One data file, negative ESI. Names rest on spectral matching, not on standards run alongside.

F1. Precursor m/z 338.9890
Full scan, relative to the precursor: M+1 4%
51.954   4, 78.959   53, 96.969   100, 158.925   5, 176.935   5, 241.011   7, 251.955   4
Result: Ion C6H13O12P2-, likely [M-H]- of C6H14O12P2; structure open. Likely class: Organooxygen compounds. (p = 0.99). It comes off at 339 s. Energy setting: 35.
Ranked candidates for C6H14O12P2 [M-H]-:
Fosfructose, O=P(O)(O)OCC1OC(O)(COP(=O)(O)O)C(O)C1O, p=0.30
1,6-di-O-phosphono-fructose, O=C(COP(=O)(O)O)C(O)C(O)C(O)COP(=O)(O)O, p=0.14
Fructose 2,6-bisphosphate, O=P(O)(O)OCC1OC(CO)(OP(=O)(O)O)C(O)C1O, p=0.13
other, p=0.43
Peak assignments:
241.011 C6H10O8P- (H3PO4 lost)
96.969 H2O4P-
78.959 O3P-

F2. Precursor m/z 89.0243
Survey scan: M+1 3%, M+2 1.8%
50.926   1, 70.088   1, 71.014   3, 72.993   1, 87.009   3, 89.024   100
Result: Composition C3H5O3-; not identified further. (p = 0.92). It comes off at 340 s. Energy setting: 35.
Peak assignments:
89.024 C3H5O3- (precursor)
72.993 C2HO3- (CH4 lost)
71.014 C3H3O2- (H2O lost)

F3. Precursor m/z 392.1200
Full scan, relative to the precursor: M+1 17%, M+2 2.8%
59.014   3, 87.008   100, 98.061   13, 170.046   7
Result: Ion C15H22NO11-, likely [M-H]- of C15H23NO11; structure open. Likely class: Organooxygen compounds. (p = 0.92). It comes off at 341 s. Energy setting: 35.
Ranked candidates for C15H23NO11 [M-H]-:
CC(=O)NC1C(O)CC(O)(C(=O)O)OC1C(O)C(COC(C)=O)OC(C)=O, p=0.18
CC(=O)NC1C(O)CC(O)(C(=O)O)OC1C(OC(C)=O)C(O)COC(C)=O, p=0.12
CC(=O)NC(C(O)CC(=O)C(=O)O)C(O)C(OC(C)=O)C(O)COC(C)=O, p=0.03
other, p=0.67
Peak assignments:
170.046 C7H8NO4-
98.061 C5H8NO-
87.008 C3H3O3-

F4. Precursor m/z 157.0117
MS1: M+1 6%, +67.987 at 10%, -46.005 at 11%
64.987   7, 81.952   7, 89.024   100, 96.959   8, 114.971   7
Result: Composition C4H6NaO5-; not identified further. Another ion of the same compound would help confirm this. (p = 0.96). It comes off at 342 s. Energy setting: 35.
Peak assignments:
89.024 C3H5O3- (CHNaO2 lost)
64.987 HO4- (C4H5NaO lost)

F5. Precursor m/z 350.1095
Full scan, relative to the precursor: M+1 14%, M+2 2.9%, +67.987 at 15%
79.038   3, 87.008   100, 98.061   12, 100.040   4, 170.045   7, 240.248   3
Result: Ion C13H20NO10-, likely [M-H]- of C13H21NO10; structure open. Likely class: Organooxygen compounds. (p = 0.96). It comes off at 343 s. Energy setting: 35.
Ranked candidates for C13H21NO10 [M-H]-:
N-Acetyl-9-O-acetylneuraminic acid, CC(=O)NC1C(O)CC(O)(C(=O)O)OC1C(O)C(O)COC(C)=O, p=0.47
7-O-Acetyl-N-acetylneuraminic acid, CC(=O)NC1C(O)CC(O)(C(=O)O)OC1C(OC(C)=O)C(O)CO, p=0.10
CC(=O)NC(C(O)CC(=O)C(=O)O)C(O)C(O)C(O)COC(C)=O, p=0.05
CC(=O)NC1C(O)CC(O)(C(=O)O)OC1C(O)C(CO)OC(C)=O, p=0.04
CC(=O)NC1C(OC(C)=O)CC(O)(C(=O)O)OC1C(O)C(O)CO, p=0.03
other, p=0.31
Peak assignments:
170.045 C7H8NO4- (C6H12O6 lost)
100.040 C4H6NO2-
98.061 C5H8NO-
87.008 C3H3O3-

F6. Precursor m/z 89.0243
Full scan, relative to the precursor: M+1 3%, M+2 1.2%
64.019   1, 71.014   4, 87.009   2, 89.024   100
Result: Ion C3H5O3-, likely [M-H]- of C3H6O3; structure open. (p = 0.95). It comes off at 344 s. Energy setting: 35.
Ranked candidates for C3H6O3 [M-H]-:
Lactic acid, CC(O)C(=O)O, p=0.23
Dihydroxyacetone, O=C(CO)CO, p=0.06
other, p=0.71
Peak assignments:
89.024 C3H5O3- (precursor)
71.014 C3H3O2- (H2O lost)

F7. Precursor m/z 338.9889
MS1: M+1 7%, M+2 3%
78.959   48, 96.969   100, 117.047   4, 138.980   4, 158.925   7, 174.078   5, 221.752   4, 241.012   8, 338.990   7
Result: Ion C6H13O12P2-, likely [M-H]- of C6H14O12P2; structure open. Likely class: Organooxygen compounds. (p = 0.99). It comes off at 345 s. Energy setting: 35.
Ranked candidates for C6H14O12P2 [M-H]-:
Fosfructose, O=P(O)(O)OCC1OC(O)(COP(=O)(O)O)C(O)C1O, p=0.30
1,6-di-O-phosphono-fructose, O=C(COP(=O)(O)O)C(O)C(O)C(O)COP(=O)(O)O, p=0.14
Fructose 2,6-bisphosphate, O=P(O)(O)OCC1OC(CO)(OP(=O)(O)O)C(O)C1O, p=0.13
other, p=0.43
Peak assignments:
338.990 C6H13O12P2- (precursor)
241.012 C6H10O8P- (H3PO4 lost)
96.969 H2O4P-
78.959 O3P-

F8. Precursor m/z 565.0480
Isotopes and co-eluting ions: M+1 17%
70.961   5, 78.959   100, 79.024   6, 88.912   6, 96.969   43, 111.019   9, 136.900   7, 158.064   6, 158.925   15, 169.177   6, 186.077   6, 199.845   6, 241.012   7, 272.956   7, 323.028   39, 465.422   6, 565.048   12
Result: C15H24N2O17P2, [M-H]-: Uridine diphosphate glucose or an isomer (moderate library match). O=c1nc(O)ccn1C1OC(COP(=O)(O)OP(=O)(O)OC2OC(CO)C(O)C(O)C2O)C(O)C1O. (Nucleosides, nucleotides, and analogues > Pyrimidine nucleotides). It comes off at 345 s. Energy setting: 35.
Peak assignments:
565.048 C15H23N2O17P2- (precursor)
323.028 C9H12N2O9P-
272.956 C5H7O9P2-
241.012 C6H10O8P-
111.019 C4H3N2O2-
96.969 H2O4P-
78.959 O3P-

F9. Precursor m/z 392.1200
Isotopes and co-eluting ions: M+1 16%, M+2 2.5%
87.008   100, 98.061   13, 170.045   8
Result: Ion C15H22NO11-, likely [M-H]- of C15H23NO11; structure open. Likely class: Organooxygen compounds. (p = 0.92). It comes off at 346 s. Energy setting: 35.
Ranked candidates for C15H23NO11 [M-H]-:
CC(=O)NC1C(O)CC(O)(C(=O)O)OC1C(O)C(COC(C)=O)OC(C)=O, p=0.18
CC(=O)NC1C(O)CC(O)(C(=O)O)OC1C(OC(C)=O)C(O)COC(C)=O, p=0.12
CC(=O)NC(C(O)CC(=O)C(=O)O)C(O)C(OC(C)=O)C(O)COC(C)=O, p=0.03
other, p=0.67
Peak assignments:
170.045 C7H8NO4-
98.061 C5H8NO-
87.008 C3H3O3-

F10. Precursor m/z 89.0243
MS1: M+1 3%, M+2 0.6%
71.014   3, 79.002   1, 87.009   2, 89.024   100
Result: Composition C3H5O3-; not identified further. (p = 0.92). It comes off at 348 s. Energy setting: 35.
Ranked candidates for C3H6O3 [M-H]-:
Lactic acid, CC(O)C(=O)O, p=0.30
Dihydroxyacetone, O=C(CO)CO, p=0.04
1,1-dihydroxypropan-2-one, CC(=O)C(O)O, p=0.04
other, p=0.62
Peak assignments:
89.024 C3H5O3- (precursor)
71.014 C3H3O2- (H2O lost)

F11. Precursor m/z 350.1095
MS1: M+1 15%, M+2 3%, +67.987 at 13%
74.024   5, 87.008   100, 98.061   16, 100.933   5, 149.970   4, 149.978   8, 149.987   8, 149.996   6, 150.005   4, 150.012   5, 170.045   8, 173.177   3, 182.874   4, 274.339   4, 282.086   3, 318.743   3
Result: Ion C13H20NO10-, likely [M-H]- of C13H21NO10; structure open. Likely class: Organooxygen compounds. (p = 0.94). It comes off at 349 s. Energy setting: 35.
Ranked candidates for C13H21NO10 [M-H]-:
N-Acetyl-9-O-acetylneuraminic acid, CC(=O)NC1C(O)CC(O)(C(=O)O)OC1C(O)C(O)COC(C)=O, p=0.49
7-O-Acetyl-N-acetylneuraminic acid, CC(=O)NC1C(O)CC(O)(C(=O)O)OC1C(OC(C)=O)C(O)CO, p=0.14
CC(=O)NC1C(O)CC(O)(C(=O)O)OC1C(O)C(CO)OC(C)=O, p=0.05
CC(=O)NC1C(OC(C)=O)CC(O)(C(=O)O)OC1C(O)C(O)CO, p=0.04
other, p=0.28
Peak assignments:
170.045 C7H8NO4- (C6H12O6 lost)
150.005 C3H4NO6-
98.061 C5H8NO-
87.008 C3H3O3-
74.024 C2H4NO2-

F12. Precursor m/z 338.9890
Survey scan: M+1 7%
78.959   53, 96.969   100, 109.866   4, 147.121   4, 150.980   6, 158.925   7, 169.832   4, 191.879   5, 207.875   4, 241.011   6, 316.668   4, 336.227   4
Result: Ion C6H13O12P2-, likely [M-H]- of C6H14O12P2; structure open. (p = 0.98). It comes off at 350 s. Energy setting: 35.
Ranked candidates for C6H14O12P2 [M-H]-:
Fosfructose, O=P(O)(O)OCC1OC(O)(COP(=O)(O)O)C(O)C1O, p=0.30
1,6-di-O-phosphono-fructose, O=C(COP(=O)(O)O)C(O)C(O)C(O)COP(=O)(O)O, p=0.14
Fructose 2,6-bisphosphate, O=P(O)(O)OCC1OC(CO)(OP(=O)(O)O)C(O)C1O, p=0.13
other, p=0.43
Peak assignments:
241.011 C6H10O8P- (H3PO4 lost)
150.980 C3H4O5P- (C3H9O7P lost)
96.969 H2O4P-
78.959 O3P-

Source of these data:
Source: Homo sapiens
Instrument: Thermo Fusion Tribrid Orbitrap
Sample metadata: material: colon biopsy; clinical group: non-IBD control; treatment: none (non-IBD control); sample source: Biopsy; factor: Control; chromatography: Reversed phase; ACQUITY UPLC CSH C18 (100 x 1 mm, 1.7 um)
Study: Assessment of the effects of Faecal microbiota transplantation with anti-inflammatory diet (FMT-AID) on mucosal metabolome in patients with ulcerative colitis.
